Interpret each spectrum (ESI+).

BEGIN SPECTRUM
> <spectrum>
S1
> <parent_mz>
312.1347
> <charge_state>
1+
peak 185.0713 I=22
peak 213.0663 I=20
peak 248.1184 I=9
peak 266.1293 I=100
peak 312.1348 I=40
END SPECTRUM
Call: Ion C17H18N3O3+, likely [M+H]+ of C17H17N3O3; structure open. RT 602 s.
Structure candidates for C17H17N3O3 [M+H]+, most likely first: 0.31 CC(C)C(NC(=O)c1cc2c(cn1)[nH]c1ccccc12)C(=O)O | 0.09 CC(C)C(NC(=O)c1nccc2c1[nH]c1ccccc12)C(=O)O (in silico) | 0.60 something else

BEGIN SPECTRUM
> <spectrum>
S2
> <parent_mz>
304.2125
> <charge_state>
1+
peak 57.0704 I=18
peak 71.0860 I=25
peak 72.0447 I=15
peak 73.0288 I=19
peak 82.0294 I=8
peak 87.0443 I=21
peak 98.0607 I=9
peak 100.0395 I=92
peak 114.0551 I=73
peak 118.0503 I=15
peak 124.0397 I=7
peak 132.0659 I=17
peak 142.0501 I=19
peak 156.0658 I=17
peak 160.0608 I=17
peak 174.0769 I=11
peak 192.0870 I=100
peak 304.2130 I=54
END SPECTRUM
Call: Ion formula C15H30NO5+; adduct and structure open. RT 604 s.

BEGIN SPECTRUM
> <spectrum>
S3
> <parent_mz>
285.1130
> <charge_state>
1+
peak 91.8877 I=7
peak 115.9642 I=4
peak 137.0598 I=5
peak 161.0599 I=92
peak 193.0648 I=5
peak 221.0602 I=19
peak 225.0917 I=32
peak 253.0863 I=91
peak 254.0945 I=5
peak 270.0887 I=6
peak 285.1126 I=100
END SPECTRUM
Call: Fragments: 253.0863 C16H13O3+, 225.0917 C15H13O2+, 221.0602 C15H9O2+, 193.0648 C14H9O+, 161.0599 C10H9O2+, 137.0598 C8H9O2+. Ion formula C17H17O4+; adduct and structure open. RT 622 s.

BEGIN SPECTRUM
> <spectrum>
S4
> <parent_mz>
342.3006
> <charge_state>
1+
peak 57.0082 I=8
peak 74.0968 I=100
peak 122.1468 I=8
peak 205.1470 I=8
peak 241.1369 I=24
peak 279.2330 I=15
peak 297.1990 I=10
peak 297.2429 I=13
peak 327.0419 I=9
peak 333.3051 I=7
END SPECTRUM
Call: Ion formula C20H40NO3+; adduct and structure open. RT 660 s.

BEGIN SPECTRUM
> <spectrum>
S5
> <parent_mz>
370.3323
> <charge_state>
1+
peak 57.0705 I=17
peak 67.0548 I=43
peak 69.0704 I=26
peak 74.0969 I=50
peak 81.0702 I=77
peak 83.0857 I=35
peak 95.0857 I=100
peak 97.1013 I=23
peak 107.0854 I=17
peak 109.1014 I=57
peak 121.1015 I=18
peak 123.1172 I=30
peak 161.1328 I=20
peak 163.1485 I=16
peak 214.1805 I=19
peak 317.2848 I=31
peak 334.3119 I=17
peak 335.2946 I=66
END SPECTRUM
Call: Assigned ions: 95.0857 C7H11+, 81.0702 C6H9+. Ion C22H44NO3+, likely [M+H]+ of C22H43NO3; structure open. RT 680 s.

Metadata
Organism or sample type: Bifidobacterium kashiwanohense
Mass spectrometer: Q Exactive
Preparation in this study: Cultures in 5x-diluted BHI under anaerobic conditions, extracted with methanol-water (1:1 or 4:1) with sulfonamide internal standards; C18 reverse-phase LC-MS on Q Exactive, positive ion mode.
Time: 120 h
Extract: methanol-water (1:1)
Medium: diluted BHI (5x) with added chemical compounds
Setting: anaerobic culture
Method: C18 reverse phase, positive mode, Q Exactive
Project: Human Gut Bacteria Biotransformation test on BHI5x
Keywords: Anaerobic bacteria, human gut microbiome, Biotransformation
